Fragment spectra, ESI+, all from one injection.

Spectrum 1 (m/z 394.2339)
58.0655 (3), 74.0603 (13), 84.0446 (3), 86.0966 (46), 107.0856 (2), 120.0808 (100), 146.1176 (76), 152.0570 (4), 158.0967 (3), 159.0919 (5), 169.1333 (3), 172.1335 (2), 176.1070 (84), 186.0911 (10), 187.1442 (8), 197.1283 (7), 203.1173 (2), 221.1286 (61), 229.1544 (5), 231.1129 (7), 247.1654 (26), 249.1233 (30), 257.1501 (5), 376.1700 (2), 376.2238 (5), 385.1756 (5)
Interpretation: Ion C20H32N3O5+, likely [M+H]+ of C20H31N3O5; structure open. Likely class: Polypeptides. Estimated probability 1.00. It comes off at 214 s.
Ranked candidates for C20H31N3O5 [M+H]+: COC(=O)C(CC(C)C)NC(=O)C(NC(=O)C(N)Cc1ccccc1)C(C)O (in silico): 0.09; CCC(C)C(NC(=O)C(NC(=O)C(N)Cc1ccccc1)C(C)O)C(=O)OC (in silico): 0.05; other: 0.86
Assigned peaks: 376.2238: C20H30N3O4+ loss of H2O; 257.1501: C12H21N2O4+ loss of C8H11NO; 249.1233: C13H17N2O3+ loss of C7H15NO2; 247.1654: C11H23N2O4+ loss of C9H9NO; 231.1129: C13H15N2O2+ loss of C7H17NO3; 229.1544: C11H21N2O3+ loss of C9H11NO2; 221.1286: C12H17N2O2+ loss of C8H15NO3; 197.1283: C10H17N2O2+ loss of C10H15NO3; 187.1442: C9H19N2O2+; 186.0911: C12H12NO+; 176.1070: C11H14NO+; 159.0919: C10H11N2+; 146.1176: C7H16NO2+; 120.0808: C8H10N+; 86.0966: C5H12N+; 74.0603: C3H8NO+

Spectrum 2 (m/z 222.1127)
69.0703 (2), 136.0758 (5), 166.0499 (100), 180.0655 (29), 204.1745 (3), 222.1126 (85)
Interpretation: Ion formula C12H16NO3+; adduct and structure open. Estimated probability 1.00. It comes off at 224 s.
Assigned peaks: 222.1126: C12H16NO3+ (precursor); 180.0655: C9H10NO3+ loss of C3H6; 166.0499: C8H8NO3+ loss of C4H8; 136.0758: C8H10NO+ loss of C4H6O2

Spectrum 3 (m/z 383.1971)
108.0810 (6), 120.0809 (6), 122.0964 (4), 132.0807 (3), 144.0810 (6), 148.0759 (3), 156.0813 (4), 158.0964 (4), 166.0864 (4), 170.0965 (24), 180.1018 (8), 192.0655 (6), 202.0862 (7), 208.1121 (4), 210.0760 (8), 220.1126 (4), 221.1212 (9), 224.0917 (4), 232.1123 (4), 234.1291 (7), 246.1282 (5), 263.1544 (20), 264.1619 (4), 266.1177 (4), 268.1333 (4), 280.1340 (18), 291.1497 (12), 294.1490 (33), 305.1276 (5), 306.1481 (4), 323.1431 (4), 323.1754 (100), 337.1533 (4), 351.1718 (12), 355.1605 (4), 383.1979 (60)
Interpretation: Ion C22H27N2O4+, likely [M+H]+ of C22H26N2O4; structure open. Estimated probability 0.94. It comes off at 213 s.
Assigned peaks: 383.1979: C22H27N2O4+ (precursor); 323.1754: C20H23N2O2+ loss of C2H4O2; 305.1276: C19H17N2O2+ loss of C3H10O2; 294.1490: C19H20NO2+ loss of C3H7NO2; 291.1497: C19H19N2O+ loss of C3H8O3; 280.1340: C18H18NO2+ loss of C4H9NO2; 268.1333: C17H18NO2+ loss of C5H9NO2; 263.1544: C18H19N2+ loss of C4H8O4; 246.1282: C18H16N+ loss of C4H11NO4; 210.0760: C10H12NO4+ loss of C12H15N; 202.0862: C12H12NO2+ loss of C10H15NO2; 192.0655: C10H10NO3+ loss of C12H17NO; 180.1018: C10H14NO2+; 170.0965: C12H12N+; 166.0864: C9H12NO2+; 156.0813: C11H10N+; 144.0810: C10H10N+; 120.0809: C8H10N+; 108.0810: C7H10N+

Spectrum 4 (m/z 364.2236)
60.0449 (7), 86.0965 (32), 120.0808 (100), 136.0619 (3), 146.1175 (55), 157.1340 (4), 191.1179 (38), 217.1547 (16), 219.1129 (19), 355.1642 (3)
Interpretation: Ion C19H30N3O4+, likely [M+H]+ of C19H29N3O4; structure open. Likely class: Polypeptides. Estimated probability 0.98. It comes off at 215 s.
Ranked candidates for C19H29N3O4 [M+H]+: COC(=O)C(CC(C)C)NC(=O)C(Cc1ccccc1)NC(=O)C(C)N (in silico): 0.14; other: 0.86
Assigned peaks: 219.1129: C12H15N2O2+ loss of C7H15NO2; 217.1547: C10H21N2O3+ loss of C9H9NO; 191.1179: C11H15N2O+ loss of C8H15NO3; 157.1340: C8H17N2O+; 146.1175: C7H16NO2+; 120.0808: C8H10N+; 86.0965: C5H12N+; 60.0449: C2H6NO+

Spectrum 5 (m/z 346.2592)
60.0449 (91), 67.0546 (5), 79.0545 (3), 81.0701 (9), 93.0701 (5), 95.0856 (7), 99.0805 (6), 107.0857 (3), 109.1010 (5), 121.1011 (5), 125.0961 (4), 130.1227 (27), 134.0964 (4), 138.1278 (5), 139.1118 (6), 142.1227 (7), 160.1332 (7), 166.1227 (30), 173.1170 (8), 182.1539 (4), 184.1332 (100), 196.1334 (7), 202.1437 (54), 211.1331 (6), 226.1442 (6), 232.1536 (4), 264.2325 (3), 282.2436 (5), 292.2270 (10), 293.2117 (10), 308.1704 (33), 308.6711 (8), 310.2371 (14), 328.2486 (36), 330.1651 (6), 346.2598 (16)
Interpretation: Ion C18H36NO5+, likely [M+H]+ of C18H35NO5; structure open. Estimated probability 0.83. It comes off at 223 s.
Ranked candidates for C18H35NO5 [M+H]+: Broussonetine C, O=C(CCCO)CCCCCCCCCC1NC(CO)C(O)C1O: 0.06; Broussonetine D, O=C(CCCCO)CCCCCCCCC1NC(CO)C(O)C1O: 0.04; other: 0.90
Assigned peaks: 346.2598: C18H36NO5+ (precursor); 328.2486: C18H34NO4+ loss of H2O; 310.2371: C18H32NO3+ loss of 2 H2O; 293.2117: C18H29O3+ loss of 2 H2O + NH3; 292.2270: C18H30NO2+ loss of 3 H2O; 282.2436: C17H32NO2+ loss of CH2O2 + H2O; 232.1536: C11H22NO4+ loss of C7H14O; 202.1437: C10H20NO3+ loss of C8H16O2; 184.1332: C10H18NO2+ loss of C8H18O3; 173.1170: C9H17O3+ loss of C9H19NO2; 166.1227: C10H16NO+ loss of C8H20O4; 160.1332: C8H18NO2+ loss of C10H18O3; 142.1227: C8H16NO+; 139.1118: C9H15O+; 138.1278: C9H16N+; 130.1227: C7H16NO+; 125.0961: C8H13O+; 109.1010: C8H13+; 99.0805: C6H11O+; 95.0856: C7H11+; 93.0701: C7H9+; 81.0701: C6H9+; 67.0546: C5H7+; 60.0449: C2H6NO+

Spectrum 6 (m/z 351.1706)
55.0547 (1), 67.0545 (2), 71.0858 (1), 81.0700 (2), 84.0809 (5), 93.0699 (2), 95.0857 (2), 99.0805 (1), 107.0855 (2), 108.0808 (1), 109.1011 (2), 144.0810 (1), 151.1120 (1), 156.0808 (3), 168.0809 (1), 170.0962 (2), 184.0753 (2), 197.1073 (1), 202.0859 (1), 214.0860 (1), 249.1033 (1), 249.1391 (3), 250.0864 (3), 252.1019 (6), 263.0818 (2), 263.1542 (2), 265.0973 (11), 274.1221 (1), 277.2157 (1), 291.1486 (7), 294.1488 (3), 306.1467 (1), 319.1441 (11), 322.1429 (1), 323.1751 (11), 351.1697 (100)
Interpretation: Ion formula C21H23N2O3+; adduct and structure open. Estimated probability 0.99. It comes off at 225 s.
Assigned peaks: 351.1697: C21H23N2O3+ (precursor); 323.1751: C20H23N2O2+ loss of CO; 322.1429: C20H20NO3+ loss of CH3N; 319.1441: C20H19N2O2+ loss of CH4O; 294.1488: C19H20NO2+ loss of C2H3NO; 291.1486: C19H19N2O+ loss of C2H4O2; 274.1221: C19H16NO+ loss of C2H7NO2; 265.0973: C16H13N2O2+ loss of C5H10O; 263.1542: C18H19N2+ loss of C3H4O3; 263.0818: C16H11N2O2+ loss of C5H12O; 252.1019: C16H14NO2+ loss of C5H9NO; 250.0864: C16H12NO2+ loss of C5H11NO; 249.1391: C17H17N2+ loss of C4H6O3; 249.1033: C16H13N2O+ loss of C5H10O2; 214.0860: C13H12NO2+ loss of C8H11NO; 202.0859: C12H12NO2+ loss of C9H11NO; 197.1073: C13H13N2+ loss of C8H10O3; 184.0753: C12H10NO+ loss of C9H13NO2; 170.0962: C12H12N+ loss of C9H11NO3; 168.0809: C12H10N+ loss of C9H13NO3; 156.0808: C11H10N+ loss of C10H13NO3; 151.1120: C10H15O+; 144.0810: C10H10N+; 109.1011: C8H13+; 108.0808: C7H10N+; 107.0855: C8H11+; 99.0805: C6H11O+; 95.0857: C7H11+; 93.0699: C7H9+; 84.0809: C5H10N+; 81.0700: C6H9+; 71.0858: C5H11+; 67.0545: C5H7+; 55.0547: C4H7+

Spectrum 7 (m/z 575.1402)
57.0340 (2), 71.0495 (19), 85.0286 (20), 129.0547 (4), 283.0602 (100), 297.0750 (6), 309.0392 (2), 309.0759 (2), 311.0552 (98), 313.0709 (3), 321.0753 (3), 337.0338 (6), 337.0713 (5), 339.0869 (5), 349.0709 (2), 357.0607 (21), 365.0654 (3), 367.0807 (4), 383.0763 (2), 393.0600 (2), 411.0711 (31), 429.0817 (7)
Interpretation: Ion C27H27O14+, likely [M+H]+ of C27H26O14; structure open. Estimated probability 0.97. It comes off at 206 s.
Assigned peaks: 429.0817: C21H17O10+ loss of C6H10O4; 411.0711: C21H15O9+ loss of C6H12O5; 357.0607: C18H13O8+; 339.0869: C19H15O6+; 337.0713: C19H13O6+; 311.0552: C17H11O6+; 297.0750: C17H13O5+; 283.0602: C16H11O5+; 129.0547: C6H9O3+; 85.0286: C4H5O2+; 71.0495: C4H7O+

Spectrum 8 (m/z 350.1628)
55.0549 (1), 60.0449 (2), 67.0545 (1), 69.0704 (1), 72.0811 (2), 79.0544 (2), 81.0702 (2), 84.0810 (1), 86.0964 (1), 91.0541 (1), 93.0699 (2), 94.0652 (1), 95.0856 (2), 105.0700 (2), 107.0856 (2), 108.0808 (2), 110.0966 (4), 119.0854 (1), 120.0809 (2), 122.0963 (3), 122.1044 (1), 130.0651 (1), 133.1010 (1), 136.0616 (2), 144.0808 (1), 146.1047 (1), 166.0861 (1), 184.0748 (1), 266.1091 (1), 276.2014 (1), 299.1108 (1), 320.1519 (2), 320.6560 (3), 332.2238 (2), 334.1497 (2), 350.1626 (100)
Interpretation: Ion formula C22H21N3Na+; adduct and structure open. This ion alone may not settle the call. Estimated probability 0.92. It comes off at 221 s.
Assigned peaks: 350.1626: C22H21N3Na+ (precursor); 266.1091: C21H14+•; 144.0808: C10H10N+; 130.0651: C9H8N+; 122.0963: C8H12N+; 120.0809: C8H10N+; 119.0854: C9H11+; 110.0966: C7H12N+; 108.0808: C7H10N+; 107.0856: C8H11+; 105.0700: C8H9+; 95.0856: C7H11+; 94.0652: C6H8N+; 93.0699: C7H9+; 91.0541: C7H7+; 86.0964: C5H12N+; 84.0810: C5H10N+; 81.0702: C6H9+; 79.0544: C6H7+; 72.0811: C4H10N+; 69.0704: C5H9+; 67.0545: C5H7+; 55.0549: C4H7+

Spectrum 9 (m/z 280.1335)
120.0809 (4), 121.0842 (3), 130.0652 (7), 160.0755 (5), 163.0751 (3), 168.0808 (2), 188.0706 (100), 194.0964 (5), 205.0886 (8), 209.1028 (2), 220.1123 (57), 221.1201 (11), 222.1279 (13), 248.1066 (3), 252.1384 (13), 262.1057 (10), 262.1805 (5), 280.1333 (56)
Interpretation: Best ion formula, uncertain: C18H18NO2+. Estimated probability 0.69. It comes off at 209 s.
Assigned peaks: 280.1333: C18H18NO2+ (precursor); 252.1384: C17H18NO+ loss of CO; 222.1279: C16H16N+ loss of C2H2O2; 221.1201: C16H15N+•; 220.1123: C16H14N+ loss of C2H4O2; 194.0964: C14H12N+ loss of C4H6O2; 188.0706: C11H10NO2+ loss of C7H8; 160.0755: C10H10NO+ loss of C8H8O; 130.0652: C9H8N+ loss of C9H10O2; 120.0809: C8H10N+ loss of C10H8O2

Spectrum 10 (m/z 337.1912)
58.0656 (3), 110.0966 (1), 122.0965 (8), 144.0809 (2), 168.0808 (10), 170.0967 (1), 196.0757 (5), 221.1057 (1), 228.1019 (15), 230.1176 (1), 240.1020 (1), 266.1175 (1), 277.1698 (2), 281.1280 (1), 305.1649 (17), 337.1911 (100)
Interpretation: Ion formula C21H25N2O2+; adduct and structure open. Likely class: Plumeran-type alkaloids. Estimated probability 1.00. It comes off at 219 s.
Assigned peaks: 337.1911: C21H25N2O2+ (precursor); 305.1649: C20H21N2O+ loss of CH4O; 277.1698: C19H21N2+ loss of C2H4O2; 266.1175: C17H16NO2+ loss of C4H9N; 240.1020: C15H14NO2+ loss of C6H11N; 230.1176: C14H16NO2+ loss of C7H9N; 228.1019: C14H14NO2+ loss of C7H11N; 196.0757: C13H10NO+ loss of C8H15NO; 170.0967: C12H12N+ loss of C9H13NO2; 168.0808: C12H10N+ loss of C9H15NO2; 144.0809: C10H10N+ loss of C11H15NO2; 122.0965: C8H12N+; 110.0966: C7H12N+; 58.0656: C3H8N+

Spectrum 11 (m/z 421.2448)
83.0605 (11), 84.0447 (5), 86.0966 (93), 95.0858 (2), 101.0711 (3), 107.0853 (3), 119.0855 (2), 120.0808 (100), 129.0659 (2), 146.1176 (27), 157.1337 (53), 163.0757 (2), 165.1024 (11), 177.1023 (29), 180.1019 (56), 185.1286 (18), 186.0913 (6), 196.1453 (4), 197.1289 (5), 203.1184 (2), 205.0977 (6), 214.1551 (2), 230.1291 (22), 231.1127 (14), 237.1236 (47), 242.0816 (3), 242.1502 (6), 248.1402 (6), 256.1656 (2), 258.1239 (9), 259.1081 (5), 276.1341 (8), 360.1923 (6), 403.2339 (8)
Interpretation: Ion C21H33N4O5+, likely [M+H]+ of C21H32N4O5; structure open. Estimated probability 0.99. It comes off at 205 s.
Ranked candidates for C21H32N4O5 [M+H]+: COC(=O)C(CC(C)C)NC(=O)C(Cc1ccccc1)NC(=O)C(N)CCC(N)=O (in silico): 0.12; CCC(C)C(NC(=O)C(Cc1ccccc1)NC(=O)C(N)CCC(N)=O)C(=O)OC (in silico): 0.05; other: 0.83
Assigned peaks: 403.2339: C21H31N4O4+ loss of H2O; 360.1923: C19H26N3O4+ loss of C2H7NO; 276.1341: C14H18N3O3+ loss of C7H15NO2; 259.1081: C14H15N2O3+ loss of C7H18N2O2; 258.1239: C14H16N3O2+ loss of C7H17NO3; 248.1402: C13H18N3O2+ loss of C8H15NO3; 242.1502: C11H20N3O3+ loss of C10H13NO2; 237.1236: C12H17N2O3+ loss of C9H16N2O2; 231.1127: C13H15N2O2+ loss of C8H18N2O3; 230.1291: C13H16N3O+ loss of C8H17NO4; 205.0977: C11H13N2O2+; 197.1289: C10H17N2O2+; 186.0913: C12H12NO+; 185.1286: C9H17N2O2+; 180.1019: C10H14NO2+; 177.1023: C10H13N2O+; 165.1024: C9H13N2O+; 157.1337: C8H17N2O+; 146.1176: C7H16NO2+; 120.0808: C8H10N+; 86.0966: C5H12N+; 84.0447: C4H6NO+; 83.0605: C4H7N2+

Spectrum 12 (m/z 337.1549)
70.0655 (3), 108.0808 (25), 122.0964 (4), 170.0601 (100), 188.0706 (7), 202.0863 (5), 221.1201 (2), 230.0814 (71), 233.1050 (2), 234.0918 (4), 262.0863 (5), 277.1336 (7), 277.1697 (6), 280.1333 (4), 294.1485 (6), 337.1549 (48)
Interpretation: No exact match. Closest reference: Mitraphylline, COC(=O)C1=COC(C)C2CN3CCC4(C(O)=Nc5ccccc54)C3CC12 ([M+H-H2O]+ 351.1703), shifted by -14.0157 (-CH2). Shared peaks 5, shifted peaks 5. Ion formula C20H21N2O3+. The formula is firmer than the structure. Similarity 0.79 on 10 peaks. It comes off at 209 s.
Assigned peaks: 337.1549: C20H21N2O3+ (precursor); 294.1485: C19H20NO2+ loss of HNCO; 280.1333: C18H18NO2+ loss of C2H3NO; 277.1336: C18H17N2O+ loss of C2H4O2; 230.0814: C13H12NO3+ loss of C7H9N; 202.0863: C12H12NO2+ loss of C8H9NO; 188.0706: C11H10NO2+ loss of C9H11NO; 170.0601: C11H8NO+ loss of C9H13NO2; 122.0964: C8H12N+; 108.0808: C7H10N+

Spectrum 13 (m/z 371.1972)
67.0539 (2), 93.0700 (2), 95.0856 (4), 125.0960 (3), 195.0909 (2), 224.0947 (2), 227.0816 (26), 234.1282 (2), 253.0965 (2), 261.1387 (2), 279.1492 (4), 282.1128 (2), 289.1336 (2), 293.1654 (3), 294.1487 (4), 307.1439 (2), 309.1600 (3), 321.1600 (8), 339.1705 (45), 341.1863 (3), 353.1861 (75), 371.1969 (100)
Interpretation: Ion C21H27N2O4+, likely [M+H]+ of C21H26N2O4; structure open. Estimated probability 0.92. It comes off at 206 s.
Ranked candidates for C21H26N2O4 [M+H]+: CCC1CC2CC3(C(=O)OC)c4[nH]c5ccc(OC)cc5c4CN(C2O)C13 (in silico): 0.08; COC(=O)C12CC3CC(C(C)O)C1N(CCC21Nc2ccccc2C1=O)C3: 0.04; other: 0.88
Assigned peaks: 371.1969: C21H27N2O4+ (precursor); 353.1861: C21H25N2O3+ loss of H2O; 341.1863: C20H25N2O3+ loss of CH2O; 339.1705: C20H23N2O3+ loss of CH4O; 321.1600: C20H21N2O2+ loss of CH6O2; 294.1487: C19H20NO2+ loss of C2H7NO2; 293.1654: C19H21N2O+ loss of C2H6O3; 279.1492: C18H19N2O+ loss of C3H8O3; 227.0816: C13H11N2O2+ loss of C8H16O2; 125.0960: C8H13O+; 95.0856: C7H11+

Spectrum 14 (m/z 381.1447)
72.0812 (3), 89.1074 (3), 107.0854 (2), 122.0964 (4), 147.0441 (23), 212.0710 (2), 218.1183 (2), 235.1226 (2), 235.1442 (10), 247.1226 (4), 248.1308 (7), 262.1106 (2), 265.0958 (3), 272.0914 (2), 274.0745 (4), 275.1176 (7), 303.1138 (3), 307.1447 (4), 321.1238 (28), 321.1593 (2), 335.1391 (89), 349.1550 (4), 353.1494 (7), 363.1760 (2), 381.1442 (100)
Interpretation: Ion formula C21H21N2O5+; adduct and structure open. Estimated probability 0.99. It comes off at 204 s.
Assigned peaks: 381.1442: C21H21N2O5+ (precursor); 353.1494: C20H21N2O4+ loss of CO; 335.1391: C20H19N2O3+ loss of CH2O2; 321.1238: C19H17N2O3+ loss of C2H4O2; 307.1447: C19H19N2O2+ loss of C2H2O3; 275.1176: C18H15N2O+ loss of C3H6O4; 247.1226: C17H15N2+ loss of C4H6O5; 147.0441: C9H7O2+; 122.0964: C8H12N+

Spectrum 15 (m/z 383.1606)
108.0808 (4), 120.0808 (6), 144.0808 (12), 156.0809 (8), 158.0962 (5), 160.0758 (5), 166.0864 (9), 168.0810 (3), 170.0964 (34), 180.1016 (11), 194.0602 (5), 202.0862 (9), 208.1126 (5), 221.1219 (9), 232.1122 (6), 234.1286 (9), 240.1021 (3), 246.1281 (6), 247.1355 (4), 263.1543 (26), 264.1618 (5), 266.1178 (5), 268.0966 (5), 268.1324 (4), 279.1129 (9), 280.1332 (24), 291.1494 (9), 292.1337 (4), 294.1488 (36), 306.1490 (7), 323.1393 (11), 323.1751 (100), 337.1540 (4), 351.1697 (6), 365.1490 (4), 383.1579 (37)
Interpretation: Best ion formula, uncertain: C21H23N2O5+. Estimated probability 0.80. It comes off at 203 s.
Assigned peaks: 383.1579: C21H23N2O5+ (precursor); 365.1490: C21H21N2O4+ loss of H2O; 323.1393: C19H19N2O3+ loss of C2H4O2; 306.1490: C20H20NO2+ loss of CH3NO3; 294.1488: C19H20NO2+ loss of C2H3NO3; 292.1337: C19H18NO2+ loss of C2H5NO3; 291.1494: C19H19N2O+ loss of C2H4O4; 280.1332: C18H18NO2+ loss of C3H5NO3; 279.1129: C17H15N2O2+ loss of C4H8O3; 268.0966: C16H14NO3+ loss of C5H9NO2; 266.1178: C17H16NO2+ loss of C4H7NO3; 263.1543: C18H19N2+ loss of C3H4O5; 246.1281: C18H16N+ loss of C3H7NO5; 234.1286: C17H16N+ loss of C4H7NO5; 232.1122: C17H14N+ loss of C4H9NO5; 208.1126: C15H14N+ loss of C6H9NO5; 202.0862: C12H12NO2+ loss of C9H11NO3; 194.0602: C13H8NO+ loss of C8H15NO4; 180.1016: C10H14NO2+; 170.0964: C12H12N+; 166.0864: C9H12NO2+; 160.0758: C10H10NO+; 158.0962: C11H12N+; 156.0809: C11H10N+; 144.0808: C10H10N+; 120.0808: C8H10N+; 108.0808: C7H10N+

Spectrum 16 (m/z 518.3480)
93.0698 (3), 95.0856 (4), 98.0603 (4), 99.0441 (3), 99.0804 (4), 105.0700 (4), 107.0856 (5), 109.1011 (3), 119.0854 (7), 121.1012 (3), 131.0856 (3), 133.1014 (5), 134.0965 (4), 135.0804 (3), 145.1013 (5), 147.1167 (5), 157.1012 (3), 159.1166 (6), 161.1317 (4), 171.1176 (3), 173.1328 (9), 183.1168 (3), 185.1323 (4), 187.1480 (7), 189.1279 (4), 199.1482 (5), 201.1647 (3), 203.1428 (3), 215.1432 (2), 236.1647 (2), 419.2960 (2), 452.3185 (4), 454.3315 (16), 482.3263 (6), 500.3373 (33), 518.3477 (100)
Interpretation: Ion formula C30H48NO6+; adduct and structure open. Estimated probability 1.00. It comes off at 211 s.
Assigned peaks: 518.3477: C30H48NO6+ (precursor); 500.3373: C30H46NO5+ loss of H2O; 482.3263: C30H44NO4+ loss of 2 H2O; 454.3315: C29H44NO3+ loss of CH2O2 + H2O; 419.2960: C29H39O2+ loss of CH9NO4; 236.1647: C14H22NO2+; 215.1432: C15H19O+; 203.1428: C14H19O+; 201.1647: C15H21+; 199.1482: C15H19+; 189.1279: C13H17O+; 187.1480: C14H19+; 185.1323: C14H17+; 183.1168: C14H15+; 173.1328: C13H17+; 171.1176: C13H15+; 161.1317: C12H17+; 159.1166: C12H15+; 157.1012: C12H13+; 145.1013: C11H13+; 135.0804: C9H11O+; 134.0965: C9H12N+; 131.0856: C10H11+; 119.0854: C9H11+; 109.1011: C8H13+; 107.0856: C8H11+; 105.0700: C8H9+; 99.0804: C6H11O+; 99.0441: C5H7O2+; 98.0603: C5H8NO+; 95.0856: C7H11+; 93.0698: C7H9+

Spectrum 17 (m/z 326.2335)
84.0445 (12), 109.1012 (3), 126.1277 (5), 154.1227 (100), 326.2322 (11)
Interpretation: Ion formula C18H32NO4+; adduct and structure open. Estimated probability 1.00. It comes off at 220 s.
Assigned peaks: 326.2322: C18H32NO4+ (precursor); 154.1227: C9H16NO+ loss of C9H16O3; 126.1277: C8H16N+; 84.0445: C4H6NO+

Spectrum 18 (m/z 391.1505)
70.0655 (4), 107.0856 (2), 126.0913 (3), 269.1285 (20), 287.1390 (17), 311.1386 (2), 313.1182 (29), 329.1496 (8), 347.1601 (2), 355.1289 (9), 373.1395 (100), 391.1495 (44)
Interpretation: Ion C19H23N2O7+, likely [M+H]+ of C19H22N2O7; structure open. Estimated probability 0.84. It comes off at 212 s.
Ranked candidates for C19H22N2O7 [M+H]+: Cc1c(C=O)[nH]c(Cc2[nH]c(C(=O)O)c(C)c2CCC(=O)O)c1CCC(=O)O: 0.28; other: 0.72
Assigned peaks: 391.1495: C19H23N2O7+ (precursor); 373.1395: C19H21N2O6+ loss of H2O; 355.1289: C19H19N2O5+ loss of 2 H2O; 329.1496: C18H21N2O4+ loss of CH2O3; 313.1182: C17H17N2O4+ loss of C2H6O3; 287.1390: C16H19N2O3+ loss of C3H4O4; 269.1285: C16H17N2O2+ loss of C3H6O5

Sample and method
Source given for the study: environmental samples
Mass spectrometer: Q Exactive
Preparation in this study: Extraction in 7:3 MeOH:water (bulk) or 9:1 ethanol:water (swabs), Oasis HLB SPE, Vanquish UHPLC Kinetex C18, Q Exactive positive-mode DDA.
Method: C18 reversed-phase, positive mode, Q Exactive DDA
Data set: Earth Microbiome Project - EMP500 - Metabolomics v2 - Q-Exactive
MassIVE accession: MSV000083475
